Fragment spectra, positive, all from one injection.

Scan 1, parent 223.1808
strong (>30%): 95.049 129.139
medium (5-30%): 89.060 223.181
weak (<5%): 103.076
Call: Ion C13H23N2O+, likely [M+H]+ of C13H22N2O; structure open. Confidence 0.99. Retention 193 s.
Chance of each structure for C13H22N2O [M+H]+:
  Nigragillin, CC=CC=CC(=O)N1CC(C)N(C)CC1C, p=34%
  not listed, p=66%
Peak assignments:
  95.049 C6H7O+
  129.139 C7H17N2+ loss of C6H6O
  223.181 C13H23N2O+ precursor

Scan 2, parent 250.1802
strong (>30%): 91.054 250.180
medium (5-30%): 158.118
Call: Ion C15H24NO2+, likely [M]+ of C15H24NO2; structure open. Confidence 0.91. Retention 216 s.
Chance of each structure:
  C[N+](C)(CCCCCC(=O)O)Cc1ccccc1 as [M]+ (in silico), p=21%
  8-(benzylamino)octanoic acid, O=C(O)CCCCCCCNCc1ccccc1 as [M+H]+, p=3%
  not listed, p=76%
Peak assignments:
  91.054 C7H7+
  158.118 C8H16NO2+ loss of C7H8
  250.180 C15H24NO2+ precursor

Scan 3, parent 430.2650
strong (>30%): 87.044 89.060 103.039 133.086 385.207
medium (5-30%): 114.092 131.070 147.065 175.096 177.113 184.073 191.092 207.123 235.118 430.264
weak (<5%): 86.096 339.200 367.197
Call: Ion C18H40NO10+, likely [M+NH4]+ of C18H36O10; structure open. Confidence 0.93. Retention 220 s.
Chance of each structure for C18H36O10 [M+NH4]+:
  CCOC(=O)COCCOCCOCCOCCOCCOCCOCCO, p=35%
  COC(=O)CCOCCOCCOCCOCCOCCOCCOCCO, p=13%
  not listed, p=52%
Peak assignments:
  87.044 C4H7O2+
  89.060 C4H9O2+
  103.039 C4H7O3+
  131.070 C6H11O3+
  133.086 C6H13O3+
  147.065 C6H11O4+
  175.096 C8H15O4+
  177.113 C8H17O4+
  184.073 C9H12O4+•
  191.092 C8H15O5+
  207.123 C9H19O5+
  235.118 C10H19O6+
  385.207 C16H33O10+ loss of C2H7N
  430.264 C18H40NO10+ precursor

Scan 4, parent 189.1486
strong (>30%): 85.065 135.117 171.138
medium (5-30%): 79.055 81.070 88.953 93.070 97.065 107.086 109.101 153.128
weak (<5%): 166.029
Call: The ion is C10H21O3+. Confidence 1.00. Retention 224 s.
Peak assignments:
  79.055 C6H7+
  81.070 C6H9+
  85.065 C5H9O+
  93.070 C7H9+ loss of C3H12O3
  97.065 C6H9O+ loss of C4H12O2
  107.086 C8H11+ loss of C2H10O3
  109.101 C8H13+ loss of C2H8O3
  135.117 C10H15+ loss of 3 H2O
  153.128 C10H17O+ loss of 2 H2O
  171.138 C10H19O2+ loss of H2O

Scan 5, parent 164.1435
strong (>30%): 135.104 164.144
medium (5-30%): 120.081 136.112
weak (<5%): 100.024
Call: Ion C11H18N+, likely [M+H]+ of C11H17N; structure open. Likely class: Benzene and substituted derivatives. Confidence 0.97. Retention 231 s.
Chance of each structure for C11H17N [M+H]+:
  N,N-diethyl-3-methylaniline, CCN(CC)c1cccc(C)c1, p=48%
  N,N-diethyl-4-methylaniline, CCN(CC)c1ccc(C)cc1, p=4%
  not listed, p=48%
Peak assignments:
  120.081 C8H10N+ loss of C3H8
  135.104 C9H13N+•
  136.112 C9H14N+ loss of C2H4
  164.144 C11H18N+ precursor

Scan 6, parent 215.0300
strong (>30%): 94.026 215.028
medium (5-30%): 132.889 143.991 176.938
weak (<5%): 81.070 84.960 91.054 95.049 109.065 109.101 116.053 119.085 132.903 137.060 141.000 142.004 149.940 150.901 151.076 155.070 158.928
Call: Not annotated. Retention 232 s.

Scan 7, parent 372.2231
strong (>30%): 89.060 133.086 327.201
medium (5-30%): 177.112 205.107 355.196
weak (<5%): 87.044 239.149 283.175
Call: Ion C15H34NO9+, likely [M+NH4]+ of C15H30O9; structure open. Likely class: Carboxylic acids and derivatives. Confidence 0.96. Retention 237 s.
Chance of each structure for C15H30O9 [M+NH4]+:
  O=C(O)CCOCCOCCOCCOCCOCCOCCO, p=43%
  COC(=O)COCCOCCOCCOCCOCCOCCO, p=9%
  not listed, p=48%
Peak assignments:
  87.044 C4H7O2+
  89.060 C4H9O2+
  133.086 C6H13O3+
  177.112 C8H17O4+
  283.175 C12H27O7+ loss of C3H7NO2
  327.201 C14H31O8+ loss of CH3NO
  355.196 C15H31O9+ loss of NH3

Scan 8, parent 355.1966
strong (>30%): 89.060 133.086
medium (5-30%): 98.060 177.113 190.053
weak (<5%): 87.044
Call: The ion is C15H31O9+. Another ion of the same compound would help confirm this. Confidence 0.92. Retention 240 s.
Peak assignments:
  89.060 C4H9O2+
  133.086 C6H13O3+
  177.113 C8H17O4+

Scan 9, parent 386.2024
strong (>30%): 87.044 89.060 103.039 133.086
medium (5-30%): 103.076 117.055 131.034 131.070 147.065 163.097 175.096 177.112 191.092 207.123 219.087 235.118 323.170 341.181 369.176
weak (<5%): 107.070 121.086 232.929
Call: Ion C15H32NO10+, likely [M+NH4]+ of C15H28O10; structure open. Confidence 0.91. Retention 246 s.
Peak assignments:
  87.044 C4H7O2+
  89.060 C4H9O2+
  103.039 C4H7O3+
  103.076 C5H11O2+
  107.070 C4H11O3+
  117.055 C5H9O3+
  121.086 C5H13O3+
  131.034 C5H7O4+
  131.070 C6H11O3+
  133.086 C6H13O3+
  147.065 C6H11O4+
  163.097 C7H15O4+
  175.096 C8H15O4+
  177.112 C8H17O4+
  191.092 C8H15O5+
  207.123 C9H19O5+
  235.118 C10H19O6+
  323.170 C14H27O8+ loss of CH5NO2
  341.181 C14H29O9+ loss of CH3NO
  369.176 C15H29O10+ loss of NH3

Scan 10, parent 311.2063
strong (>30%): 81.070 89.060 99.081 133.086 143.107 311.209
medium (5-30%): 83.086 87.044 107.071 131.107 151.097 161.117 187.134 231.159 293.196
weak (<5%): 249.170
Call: Ion C14H31O7+, likely [M+H]+ of C14H30O7; structure open. Confidence 0.97. Retention 249 s.
Peak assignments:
  81.070 C6H9+
  83.086 C6H11+
  87.044 C4H7O2+
  89.060 C4H9O2+
  99.081 C6H11O+
  107.071 C4H11O3+
  131.107 C7H15O2+
  133.086 C6H13O3+
  143.107 C8H15O2+
  151.097 C6H15O4+
  161.117 C8H17O3+
  231.159 C12H23O4+ loss of C2H8O3
  249.170 C12H25O5+ loss of C2H6O2
  293.196 C14H29O6+ loss of H2O
  311.209 C14H31O7+ precursor

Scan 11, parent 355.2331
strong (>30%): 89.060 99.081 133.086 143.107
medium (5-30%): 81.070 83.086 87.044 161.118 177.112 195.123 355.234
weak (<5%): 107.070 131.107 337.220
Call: Ion C16H35O8+, likely [M+H]+ of C16H34O8; structure open. Likely class: Organooxygen compounds. Confidence 0.97. Retention 264 s.
Chance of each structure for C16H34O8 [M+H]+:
  CCC(CO)(COCCOCCO)COCCOCCOCCO (in silico), p=15%
  not listed, p=85%
Peak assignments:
  81.070 C6H9+
  83.086 C6H11+
  87.044 C4H7O2+
  89.060 C4H9O2+
  99.081 C6H11O+
  107.070 C4H11O3+
  131.107 C7H15O2+
  133.086 C6H13O3+
  143.107 C8H15O2+
  161.118 C8H17O3+
  177.112 C8H17O4+
  195.123 C8H19O5+
  355.234 C16H35O8+ precursor

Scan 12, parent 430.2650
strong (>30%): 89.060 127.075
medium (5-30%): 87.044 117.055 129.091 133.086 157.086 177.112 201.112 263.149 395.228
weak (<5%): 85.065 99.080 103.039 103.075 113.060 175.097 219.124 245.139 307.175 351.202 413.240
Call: Ion C18H40NO10+, likely [M+NH4]+ of C18H36O10; structure open. Confidence 0.97. Retention 270 s.
Peak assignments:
  87.044 C4H7O2+
  89.060 C4H9O2+
  103.039 C4H7O3+
  113.060 C6H9O2+
  117.055 C5H9O3+
  127.075 C7H11O2+
  129.091 C7H13O2+
  133.086 C6H13O3+
  157.086 C8H13O3+
  175.097 C8H15O4+
  177.112 C8H17O4+
  201.112 C10H17O4+
  351.202 C16H31O8+ loss of C2H9NO2
  395.228 C18H35O9+ loss of H2O + NH3

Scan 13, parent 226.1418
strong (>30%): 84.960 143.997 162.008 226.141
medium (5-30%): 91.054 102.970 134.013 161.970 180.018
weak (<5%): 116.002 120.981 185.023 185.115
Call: Unknown. Retention 290 s.

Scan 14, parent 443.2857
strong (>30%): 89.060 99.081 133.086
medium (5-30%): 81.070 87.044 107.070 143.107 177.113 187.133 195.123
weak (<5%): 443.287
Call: The ion is C20H43O10+. Likely class: Organooxygen compounds. Confidence 1.00. Retention 296 s.
Peak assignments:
  81.070 C6H9+
  87.044 C4H7O2+
  89.060 C4H9O2+
  99.081 C6H11O+
  107.070 C4H11O3+
  133.086 C6H13O3+
  143.107 C8H15O2+
  177.113 C8H17O4+
  187.133 C10H19O3+
  195.123 C8H19O5+
  443.287 C20H43O10+ precursor

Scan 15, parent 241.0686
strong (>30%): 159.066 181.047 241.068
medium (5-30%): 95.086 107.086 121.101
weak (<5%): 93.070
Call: triacetin, CC(=O)OCC(COC(C)=O)OC(C)=O or a close isomer (C9H14O6, [M+Na]+). Likely class: Glycerolipids. Confidence 0.93. Retention 296 s.
Chance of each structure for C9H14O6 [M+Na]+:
  triacetin, CC(=O)OCC(COC(C)=O)OC(C)=O, p=43%
  not listed, p=57%
Peak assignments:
  95.086 C7H11+
  159.066 C7H11O4+ loss of C2H3NaO2
  181.047 C7H10NaO4+ loss of C2H4O2
  241.068 C9H14NaO6+ precursor

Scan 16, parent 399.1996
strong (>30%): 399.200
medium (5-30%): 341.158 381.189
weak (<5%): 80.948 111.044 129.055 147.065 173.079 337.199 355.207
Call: Ion C18H32NaO8+, likely [M+Na]+ of C18H32O8; structure open. Confidence 0.75. Retention 302 s.
Peak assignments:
  173.079 C6H14NaO4+
  337.199 C17H30NaO5+ loss of CH2O3
  341.158 C15H26NaO7+ loss of C3H6O
  381.189 C18H30NaO7+ loss of H2O
  399.200 C18H32NaO8+ precursor

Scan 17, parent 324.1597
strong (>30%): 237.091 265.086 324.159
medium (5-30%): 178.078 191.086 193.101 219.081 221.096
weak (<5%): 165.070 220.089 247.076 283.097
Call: The ion is C20H22NO3+. Confidence 1.00. Retention 303 s.
Peak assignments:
  178.078 C14H10+•
  191.086 C15H11+
  193.101 C15H13+
  219.081 C16H11O+
  221.096 C16H13O+
  237.091 C16H13O2+ loss of C4H9NO
  247.076 C17H11O2+ loss of C3H11NO
  265.086 C17H13O3+ loss of C3H9N
  324.159 C20H22NO3+ precursor

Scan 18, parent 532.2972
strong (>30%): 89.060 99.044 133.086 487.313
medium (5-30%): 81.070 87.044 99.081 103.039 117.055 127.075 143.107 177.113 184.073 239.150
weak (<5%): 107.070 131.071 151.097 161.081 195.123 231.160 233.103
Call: Ion C22H46NO13+, likely [M+NH4]+ of C22H42O13; structure open. Likely class: Carboxylic acids and derivatives. Confidence 0.91. Retention 305 s.
Chance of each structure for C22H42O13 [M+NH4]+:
  O=C(O)CCOCCOCCOCCOCCOCCOCCOCCOCCOCCC(=O)O, p=38%
  not listed, p=62%
Peak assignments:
  81.070 C6H9+
  87.044 C4H7O2+
  89.060 C4H9O2+
  99.044 C5H7O2+
  99.081 C6H11O+
  103.039 C4H7O3+
  117.055 C5H9O3+
  127.075 C7H11O2+
  133.086 C6H13O3+
  143.107 C8H15O2+
  161.081 C7H13O4+
  177.113 C8H17O4+
  195.123 C8H19O5+
  231.160 C12H23O4+
  239.150 C10H23O6+

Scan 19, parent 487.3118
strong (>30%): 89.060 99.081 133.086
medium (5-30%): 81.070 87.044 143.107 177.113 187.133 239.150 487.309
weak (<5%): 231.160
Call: The ion is C22H47O11+. Likely class: Organooxygen compounds. Confidence 0.98. Retention 306 s.
Peak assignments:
  81.070 C6H9+
  87.044 C4H7O2+
  89.060 C4H9O2+
  99.081 C6H11O+
  133.086 C6H13O3+
  143.107 C8H15O2+
  177.113 C8H17O4+
  187.133 C10H19O3+
  239.150 C10H23O6+
  487.309 C22H47O11+ precursor

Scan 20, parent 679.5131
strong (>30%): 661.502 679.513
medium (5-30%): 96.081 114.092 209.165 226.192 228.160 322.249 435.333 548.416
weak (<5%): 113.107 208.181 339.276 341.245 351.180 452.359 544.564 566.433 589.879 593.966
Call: The ion is C36H67N6O6+. Confidence 0.90. Retention 310 s.
Peak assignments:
  96.081 C6H10N+
  113.107 C6H13N2+
  114.092 C6H12NO+
  208.181 C12H22N3+
  209.165 C12H21N2O+
  226.192 C12H24N3O+
  228.160 C12H22NO3+
  322.249 C18H32N3O2+
  339.276 C18H35N4O2+
  341.245 C19H29N6+
  351.180 C19H27O6+
  435.333 C24H43N4O3+
  452.359 C24H46N5O3+
  548.416 C30H54N5O4+
  566.433 C35H56N3O3+
  661.502 C36H65N6O5+ loss of H2O
  679.513 C36H67N6O6+ precursor

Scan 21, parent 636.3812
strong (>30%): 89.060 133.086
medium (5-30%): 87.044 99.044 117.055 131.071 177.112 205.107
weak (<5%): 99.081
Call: Ion C27H58NO15+, likely [M+NH4]+ of C27H54O15; structure open. Likely class: Carboxylic acids and derivatives. Confidence 0.97. Retention 311 s.
Chance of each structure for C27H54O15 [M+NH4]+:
  O=C(O)CCOCCOCCOCCOCCOCCOCCOCCOCCOCCOCCOCCOCCO, p=18%
  COC(=O)COCCOCCOCCOCCOCCOCCOCCOCCOCCOCCOCCOCCO, p=13%
  O=COCCOCCOCCOCCOCCOCCOCCOCCOCCOCCOCCOCCOCCO (in silico), p=5%
  not listed, p=64%
Peak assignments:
  87.044 C4H7O2+
  89.060 C4H9O2+
  99.044 C5H7O2+
  117.055 C5H9O3+
  131.071 C6H11O3+
  133.086 C6H13O3+
  177.112 C8H17O4+
  205.107 C9H17O5+

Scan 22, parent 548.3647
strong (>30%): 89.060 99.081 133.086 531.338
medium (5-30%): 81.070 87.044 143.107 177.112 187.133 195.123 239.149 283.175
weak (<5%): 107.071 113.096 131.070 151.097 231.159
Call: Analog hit: dodecaethylene glycol | OCCOCCOCCOCCOCCOCCOCCOCCOCCOCCOCCOCCO | [M+NH4]+ | delta -15.9949 | -O. Likely C24H50O12, observed as [M+NH4]+. The scaffold is a hypothesis. Retention 314 s.
Peak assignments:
  87.044 C4H7O2+
  89.060 C4H9O2+
  131.070 C6H11O3+
  133.086 C6H13O3+
  177.112 C8H17O4+
  531.338 C24H51O12+ loss of NH3

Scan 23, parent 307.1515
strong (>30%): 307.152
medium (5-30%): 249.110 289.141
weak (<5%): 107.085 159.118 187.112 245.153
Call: The ion is C15H24NaO5+. Confidence 0.94. Retention 315 s.
Chance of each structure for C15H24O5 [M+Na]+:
  CCC12OC3(O)C(C)C(OC(C(C)C=O)(O1)C3C)C2C, p=11%
  not listed, p=89%
Peak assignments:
  107.085 C8H11+
  159.118 C12H15+
  187.112 C13H15O+
  249.110 C12H18NaO4+ loss of C3H6O
  289.141 C15H22NaO4+ loss of H2O
  307.152 C15H24NaO5+ precursor

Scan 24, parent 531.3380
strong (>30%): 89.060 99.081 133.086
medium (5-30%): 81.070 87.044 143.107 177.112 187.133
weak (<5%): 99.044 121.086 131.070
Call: The ion is C24H51O12+. Likely class: Organooxygen compounds. Confidence 0.98. Retention 315 s.
Peak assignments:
  81.070 C6H9+
  87.044 C4H7O2+
  89.060 C4H9O2+
  99.044 C5H7O2+
  99.081 C6H11O+
  131.070 C6H11O3+
  133.086 C6H13O3+
  143.107 C8H15O2+
  177.112 C8H17O4+
  187.133 C10H19O3+

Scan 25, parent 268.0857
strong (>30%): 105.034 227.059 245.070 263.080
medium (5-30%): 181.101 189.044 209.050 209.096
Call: Unassigned. Retention 319 s.

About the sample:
Source given for the study: environmental samples
Mass spectrometer: Q Exactive
Material: reef seawater dissolved organic matter (PPL extract)
Setting: coral reef, Moorea
Extract: solid-phase extraction (PPL)
Study: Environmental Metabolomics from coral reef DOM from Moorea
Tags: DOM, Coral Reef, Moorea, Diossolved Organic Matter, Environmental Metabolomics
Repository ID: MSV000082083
